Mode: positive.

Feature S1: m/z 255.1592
95.0856; 60 <C7H11+> | 109.1013; 186 <C8H13+>
125.0962; 55 <C8H13O+> | 137.0963; 71 <C9H13O+>
139.0755; 136 <C8H11O2+> | 149.1327; 131 <C11H17+>
151.1483; 123 <C11H19+> | 167.1433; 92 <C11H19O+ loss of C3H4O3>
195.1381; 1000 <C12H19O2+ loss of C2H4O2> | 255.1595; 98 <C14H23O4+ (precursor)>
Assignment: Composition C14H23O4+; not identified further. Confidence 0.99. Retention time: 515 s.

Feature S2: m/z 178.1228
94.0653; 208 <C6H8N+ loss of C5H8O> | 95.0493; 15
122.0602; 630 <C7H8NO+ loss of C4H8> | 122.0964; 38 <C8H12N+ loss of C3H4O>
149.0838; 30 | 150.1279; 50 <C10H16N+ loss of CO>
178.1228; 1000 <C11H16NO+ (precursor)>
Assignment: Ion C11H16NO+, likely [M+H]+ of C11H15NO; structure open. Likely class: Benzene and substituted derivatives. Confidence 0.98. Retention time: 521 s.

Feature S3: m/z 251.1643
105.0699; 307 <C8H9+> | 107.0856; 440 <C8H11+>
109.1013; 1000 <C8H13+> | 131.0856; 391 <C10H11+>
133.1012; 610 <C10H13+> | 147.1169; 368 <C11H15+>
173.1326; 730 <C13H17+ loss of C2H6O3> | 175.1119; 583 <C12H15O+ loss of C3H8O2>
191.1431; 779 <C13H19O+ loss of C2H4O2> | 233.1538; 727 <C15H21O2+ loss of H2O>
Assignment: Composition C15H23O3+; not identified further. Confidence 1.00. Retention time: 523 s.

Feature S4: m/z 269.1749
83.0493; 83 <C5H7O+> | 111.0442; 1000 <C6H7O2+>
119.0857; 74 <C9H11+> | 121.1013; 148 <C9H13+>
143.0705; 54 <C7H11O3+> | 159.1170; 152 <C12H15+>
183.1170; 56 <C14H15+ loss of CH10O4> | 201.1275; 62 <C14H17O+ loss of CH8O3>
219.1383; 96 <C14H19O2+ loss of CH6O2> | 233.1539; 70 <C15H21O2+ loss of 2 H2O>
Assignment: Ion C15H25O4+, likely [M+H]+ of C15H24O4; structure open. Confidence 0.75. Retention time: 525 s.

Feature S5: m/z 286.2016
111.0441; 1000 <C6H7O2+> | 119.0856; 64 <C9H11+>
121.1012; 157 <C9H13+> | 143.0704; 111 <C7H11O3+>
159.1170; 149 <C12H15+> | 183.1169; 65 <C14H15+>
201.1274; 87 <C14H17O+ loss of CH11NO3> | 219.1382; 191 <C14H19O2+ loss of CH9NO2>
233.1538; 129 <C15H21O2+ loss of 2 H2O + NH3> | 237.1487; 151 <C14H21O3+ loss of CH7NO>
Assignment: Composition C15H28NO4+; not identified further. Confidence 1.00. Retention time: 526 s.

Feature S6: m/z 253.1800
95.0856; 269 <C7H11+> | 107.0856; 294 <C8H11+>
119.0856; 330 <C9H11+> | 121.1013; 396 <C9H13+>
133.1012; 419 <C10H13+> | 159.1170; 302 <C12H15+ loss of C3H10O3>
175.1483; 571 <C13H19+ loss of C2H6O3> | 199.1482; 277 <C15H19+ loss of 3 H2O>
217.1589; 1000 <C15H21O+ loss of 2 H2O> | 235.1694; 850 <C15H23O2+ loss of H2O>
Assignment: Composition C15H25O3+; not identified further. Confidence 1.00. Retention time: 530 s.

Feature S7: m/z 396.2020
105.0336; 109 <C7H5O+> | 105.0700; 99 <C8H9+>
123.0805; 122 <C8H11O+> | 125.0598; 306 <C7H9O2+>
133.0649; 123 <C9H9O+> | 143.0857; 102 <C11H11+>
149.0599; 1000 <C9H9O2+> | 151.0755; 853 <C9H11O2+>
169.0861; 745 <C9H13O3+> | 211.0966; 354 <C11H15O4+>
Assignment: Ion C20H30NO7+, likely [M+NH4]+ of C20H26O7; structure open. Confidence 0.99. Retention time: 533 s.

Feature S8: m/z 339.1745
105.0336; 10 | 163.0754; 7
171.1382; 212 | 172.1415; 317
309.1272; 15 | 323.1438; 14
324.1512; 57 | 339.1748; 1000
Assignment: Unassigned. Retention time: 534 s.

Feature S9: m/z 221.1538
81.0337; 933 <C5H5O+> | 95.0492; 696 <C6H7O+>
119.0857; 712 <C9H11+> | 121.1013; 747 <C9H13+>
145.1013; 651 <C11H13+ loss of C3H8O2> | 161.1326; 785 <C12H17+ loss of C2H4O2>
163.1119; 631 <C11H15O+ loss of C3H6O> | 185.1327; 773 <C14H17+ loss of 2 H2O>
203.1433; 778 <C14H19O+ loss of H2O> | 221.1538; 1000 <C14H21O2+ (precursor)>
Assignment: Composition C14H21O2+; not identified further. Confidence 1.00. Retention time: 535 s.

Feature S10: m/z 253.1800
95.0492; 896 <C6H7O+> | 119.0856; 453 <C9H11+>
121.1012; 572 <C9H13+> | 127.0754; 1000 <C7H11O2+>
133.1012; 285 <C10H13+> | 145.1013; 495
185.1326; 285 <C14H17+ loss of CH8O3> | 203.1432; 293 <C14H19O+ loss of CH6O2>
217.1589; 457 <C15H21O+ loss of 2 H2O> | 235.1694; 296 <C15H23O2+ loss of H2O>
Assignment: Composition C15H25O3+; not identified further. Confidence 1.00. Retention time: 536 s.

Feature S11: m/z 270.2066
119.0856; 138 <C9H11+> | 121.1013; 183 <C9H13+>
133.1013; 205 <C10H13+> | 159.1170; 178 <C12H15+>
175.1483; 228 <C13H19+ loss of C2H9NO3> | 177.1275; 171 <C12H17O+ loss of C3H11NO2>
199.1483; 204 <C15H19+ loss of H9NO3> | 217.1590; 1000 <C15H21O+ loss of 2 H2O + NH3>
235.1694; 783 <C15H23O2+ loss of H2O + NH3> | 253.1800; 203 <C15H25O3+ loss of NH3>
Assignment: Ion C15H28NO3+, likely [M+NH4]+ of C15H24O3; structure open. Confidence 1.00. Retention time: 536 s.

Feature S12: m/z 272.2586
81.0701; 83 <C6H9+> | 95.0856; 135 <C7H11+>
109.1013; 85 <C8H13+> | 121.1012; 70 <C9H13+>
208.2062; 84 <C14H26N+ loss of C2H8O2> | 211.2060; 108 <C14H27O+ loss of C2H7NO>
224.2376; 153 <C15H30N+ loss of CH4O2> | 236.2374; 109 <C16H30N+ loss of 2 H2O>
254.2117; 384 | 254.2479; 1000 <C16H32NO+ loss of H2O>
Assignment: Ion C16H34NO2+, likely [M+H]+ of C16H33NO2; structure open. Confidence 0.94. Retention time: 538 s.

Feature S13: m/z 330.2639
85.0649; 29 | 95.0492; 590 <C6H7O+>
121.1013; 68 <C9H13+> | 127.0755; 1000 <C7H11O2+>
145.1013; 31 | 161.1326; 32
185.1326; 48 | 203.1432; 75
221.1539; 287 | 253.1800; 115 <C15H25O3+ loss of C3H11NO>
Assignment: Ion C18H36NO4+, likely [M+NH4]+ of C18H32O4; structure open. Confidence 0.90. Retention time: 541 s.

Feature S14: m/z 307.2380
205.1701; 28 | 261.2328; 239 <C17H29N2+ loss of CH2O2>
289.2277; 1000 <C18H29N2O+ loss of H2O> | 307.2377; 552 <C18H31N2O2+ (precursor)>
Assignment: Composition C18H31N2O2+; not identified further. Confidence 0.99. Retention time: 541 s.

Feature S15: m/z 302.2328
85.1013; 65 <C6H13+> | 95.0492; 374 <C6H7O+>
102.0551; 1000 <C4H8NO2+> | 116.0707; 127 <C5H10NO2+>
120.0656; 111 <C4H10NO3+> | 121.1012; 56 <C9H13+>
127.0754; 649 <C7H11O2+> | 140.1069; 64 <C8H14NO+>
221.1539; 135 <C14H21O2+ loss of C2H11NO2> | 253.1800; 84 <C15H25O3+ loss of CH7NO>
Assignment: Composition C16H32NO4+; not identified further. Confidence 1.00. Retention time: 542 s.

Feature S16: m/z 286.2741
86.0602; 260 <C4H8NO+> | 100.0758; 90 <C5H10NO+>
104.0707; 30 | 241.1621; 28
244.1698; 22 | 268.2638; 1000 <C17H34NO+ loss of H2O>
286.2762; 219 <C17H36NO2+ (precursor)>
Assignment: Ion C17H36NO2+, likely [M+H]+ of C17H35NO2; structure open. Confidence 0.88. Retention time: 543 s.

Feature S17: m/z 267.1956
95.0856; 73 <C7H11+> | 133.1013; 101 <C10H13+>
147.1170; 124 <C11H15+> | 161.1327; 94 <C12H17+>
163.1483; 151 <C12H19+> | 177.1640; 78 <C13H21+ loss of C3H6O3>
189.1639; 188 <C14H21+ loss of C2H6O3> | 203.1796; 164 <C15H23+ loss of CH2O2 + H2O>
221.1902; 135 <C15H25O+ loss of CH2O2> | 249.1851; 1000 <C16H25O2+ loss of H2O>
Assignment: Ion C16H27O3+, likely [M+H]+ of C16H26O3; structure open. Confidence 0.96. Retention time: 547 s.

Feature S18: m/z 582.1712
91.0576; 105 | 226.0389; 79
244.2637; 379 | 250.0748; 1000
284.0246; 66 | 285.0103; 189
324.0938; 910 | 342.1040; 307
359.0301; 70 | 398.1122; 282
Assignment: Unassigned. Retention time: 548 s.

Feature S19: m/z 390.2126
83.0493; 90 <C5H7O+> | 101.0598; 145 <C5H9O2+>
111.0442; 408 <C6H7O2+> | 129.0547; 207 <C6H9O3+>
146.0813; 256 | 169.0861; 154 <C9H13O3+>
187.0966; 940 <C9H15O4+> | 227.1279; 119 <C12H19O4+>
245.1387; 82 <C12H21O5+> | 373.1862; 1000 <C18H29O8+ loss of NH3>
Assignment: Composition C18H32NO8+; not identified further. Likely class: Carboxylic acids and derivatives. Confidence 1.00. Retention time: 549 s.

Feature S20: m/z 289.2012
91.0543; 84 <C7H7+> | 95.0855; 78 <C7H11+>
99.0441; 260 <C5H7O2+> | 103.0390; 117 <C4H7O3+>
103.0754; 135 <C5H11O2+> | 109.1012; 345 <C8H13+>
119.0856; 150 <C9H11+> | 137.0961; 124 <C9H13O+>
199.1329; 1000 <C11H19O3+ loss of C4H10O2> | 213.1485; 757 <C12H21O3+ loss of C3H8O2>
Assignment: Ion C15H29O5+, likely [M+H]+ of C15H28O5; structure open. Confidence 0.94. Retention time: 561 s.

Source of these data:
Source given for the study: environmental samples
Acquired on: Q Exactive
Study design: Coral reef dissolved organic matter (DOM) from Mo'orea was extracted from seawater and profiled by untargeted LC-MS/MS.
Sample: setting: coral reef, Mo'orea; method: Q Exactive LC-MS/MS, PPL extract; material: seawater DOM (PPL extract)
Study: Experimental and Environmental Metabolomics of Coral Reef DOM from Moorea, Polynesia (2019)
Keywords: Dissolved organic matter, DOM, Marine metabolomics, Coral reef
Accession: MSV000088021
